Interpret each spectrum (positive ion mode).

{"SpectrumId": 1, "Pepmass": 263.1285, "PrecursorCharge": "1+", "m_z": [91.0543, 111.0812, 139.0757, 135.0807, 105.0702, 133.0658, 127.0758, 161.0598, 93.0699, 79.0544, 107.0490, 171.1176, 129.0707, 119.0854, 179.0707, 125.0598, 137.0961, 143.0863, 123.0809, 117.0690, 217.1204, 115.0544, 147.1170, 159.0805, 199.1110, 161.0959, 109.0663, 107.0870, 175.1124, 137.0593, 77.0395, 131.0863, 141.0718, 121.0647, 156.0932, 179.1058], "int": [100, 93, 91, 81, 69, 66, 53, 49, 47, 45, 40, 37, 35, 34, 29, 28, 28, 27, 26, 25, 24, 23, 21, 21, 20, 20, 20, 19, 19, 19, 19, 17, 17, 17, 16, 16], "annotation": ["C7H7+", "C7H11O+", "C8H11O2+", "C9H11O+", "C8H9+", "C9H9O+", "C7H11O2+", "C10H9O2+", "C7H9+", "C6H7+", "C7H7O+", "C13H15+", "C10H9+", "C9H11+", "C10H11O3+", "C7H9O2+", "C9H13O+", "C11H11+", "C8H11O+", "C9H9+", "", "C9H7+", "C11H15+", "C11H11O+", "C14H15O+", "C11H13O+", "", "", "C12H15O+", "C8H9O2+", "C6H5+", "C10H11+", "", "C8H9O+", "C12H12+•", "C11H15O2+"]}
Result: Likely formula C15H18O4 ([M+H]+, ion C15H19O4+). RT = 3.9 min

{"SpectrumId": 2, "Pepmass": 239.1282, "PrecursorCharge": "1+", "m_z": [123.0447, 161.0590, 203.1067, 175.0751, 124.0478, 123.0815, 137.0603, 149.0579, 162.0675, 163.0711, 111.0441, 175.1120, 143.0844, 204.1107, 196.1329, 91.0534, 125.0552, 111.0803, 177.0924, 105.0698, 107.0486, 147.0468, 95.0494, 107.0845, 167.0839, 121.1027, 221.1225, 115.0570, 119.0846, 174.0670, 69.0706, 161.0948, 133.1017, 137.0939, 93.0714], "int": [100, 17, 13, 8, 6, 5, 5, 5, 5, 4, 4, 4, 3, 3, 3, 3, 3, 3, 3, 3, 3, 3, 3, 2, 2, 2, 2, 2, 2, 2, 2, 2, 2, 2, 2], "annotation": ["C7H7O2+", "C10H9O2+", "C13H15O2+", "C11H11O2+", "", "", "", "", "", "", "C6H7O2+", "", "", "", "", "C7H7+", "", "", "", "", "C7H7O+", "", "C6H7O+", "", "", "", "", "", "", "", "", "", "", "", ""]}
Result: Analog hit: 1-(3,5-dihydroxyphenyl)-12-hydroxytridecan-2-one | CC(O)CCCCCCCCCC(=O)Cc1cc(O)cc(O)c1 | [M+H]+ | delta -84.0939 | -C6H12. So [M+H]+ of C13H18O4. Treat the relationship as a lead only. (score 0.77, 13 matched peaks). RT = 4.1 min

{"SpectrumId": 3, "Pepmass": 443.2191, "PrecursorCharge": "1+", "m_z": [177.0553, 145.0289, 267.1709, 250.1445, 178.0577, 137.0602, 117.0331, 149.0613, 146.0316, 441.2497, 268.1764, 251.1474, 86.0968, 120.0799, 116.0708, 179.0647, 159.1175, 277.1063, 163.0783, 223.0965, 248.1772, 159.0918, 301.1508, 192.1031, 146.0591], "int": [100, 36, 19, 17, 12, 5, 5, 4, 4, 4, 3, 2, 2, 2, 2, 2, 1, 1, 1, 1, 1, 1, 1, 1, 1], "annotation": ["C10H9O3+", "C9H5O2+", "C14H23N2O3+", "C14H20NO3+", "", "", "C8H5O+", "", "", "", "", "", "", "", "", "", "", "", "", "", "", "", "", "", ""]}
Result: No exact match. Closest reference: Diferuloyl putrescine, COc1cc(C=CC(=O)NCCCCNC(=O)C=Cc2ccc(O)c(OC)c2)ccc1O ([M+H]+ 441.2020), shifted by +2.0157 (+H2). So [M+H]+ of C24H30N2O6. Suggests two more hydrogens (a reduced form). Treat the relationship as a lead only. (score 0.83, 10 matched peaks). RT = 4.1 min

{"SpectrumId": 4, "Pepmass": 178.0502, "PrecursorCharge": "1+", "m_z": [132.0442, 178.0497, 128.0499, 146.0603, 160.0384, 104.0501, 136.0391, 110.0599, 91.0542, 130.0645, 129.0493, 68.9980, 119.0485, 147.0649, 105.0321, 114.0337, 120.0212, 133.0480, 129.0333, 119.0782, 92.0520, 134.0992, 103.0540], "int": [100, 85, 55, 45, 20, 18, 13, 12, 9, 8, 7, 5, 5, 5, 5, 4, 4, 4, 3, 3, 3, 3, 3], "annotation": ["C8H6NO+", "C9H8NO3+ (precursor)", "", "", "C9H6NO2+", "C7H6N+", "", "", "C7H7+", "", "", "", "C8H7O+", "", "", "", "", "", "", "", "", "", ""]}
Result: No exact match. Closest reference: (2-oxo-2,3-dihydro-1H-indol-3-yl)acetic acid, O=C(O)CC1C(=O)Nc2ccccc21 ([M+H]+ 192.0655), shifted by -14.0157 (-CH2). That gives C9H7NO3 ([M+H]+). The formula is firmer than the structure. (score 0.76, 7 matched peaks). RT = 2.9 min

{"SpectrumId": 5, "Pepmass": 477.2388, "PrecursorCharge": "1+", "m_z": [104.0533, 219.0788, 120.0807, 171.0771, 86.0966, 215.1030, 187.1085, 110.0714, 136.0765, 263.1412, 129.1028, 215.1396, 169.0964, 132.1011, 159.0910, 203.1066, 175.1174, 231.1006, 72.0810, 130.0876, 186.1254, 116.0713, 235.1078, 249.1211, 143.1181, 226.1184, 172.1122, 229.1559, 187.1449, 247.0740, 84.0823, 197.1283, 173.1267, 213.0855, 101.0714, 244.0941], "int": [100, 92, 91, 79, 67, 62, 57, 56, 54, 43, 41, 33, 28, 27, 27, 25, 24, 24, 23, 23, 23, 23, 23, 23, 22, 19, 19, 18, 17, 16, 16, 15, 15, 14, 14, 14], "annotation": ["C4H10NS+", "C8H15N2O3S+", "C8H10N+", "C7H11N2O3+", "C5H12N+", "C9H15N2O4+", "C8H15N2O3+", "C5H8N3+", "C8H10NO+", "C11H23N2O3S+", "C6H13N2O+", "C10H19N2O3+", "C8H13N2O2+", "C6H14NO2+", "C10H11N2+", "C13H15O2+", "", "", "C4H10N+", "", "", "C5H10NO2+", "C12H15N2O3+", "", "C7H15N2O+", "C10H16N3O3+", "C12H14N+", "C11H21N2O3+", "C9H19N2O2+", "", "", "C10H17N2O2+", "", "", "C4H9N2O+", ""]}
Result: Likely formula C20H36N4O7S ([M+H]+, ion C20H37N4O7S+). RT = 3.4 min.
Structure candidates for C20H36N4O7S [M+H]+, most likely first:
  CCC(C)C(NC(=O)C(CCSC)NC(=O)C(CC(=O)O)NC(=O)C(N)C(C)C)C(=O)O (in silico) 7%
  CSCCC(NC(=O)C(CC(=O)O)NC(=O)C(N)C(C)C)C(=O)NC(CC(C)C)C(=O)O (in silico) 3%
  something else 90%

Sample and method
Organism or sample type: Mus musculus
Mass spectrometer: maXis
Preparation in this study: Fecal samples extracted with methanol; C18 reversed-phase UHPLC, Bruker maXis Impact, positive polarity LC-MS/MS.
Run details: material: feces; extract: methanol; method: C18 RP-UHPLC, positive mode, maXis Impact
Data set: SEED Mouse Fecal
Accession: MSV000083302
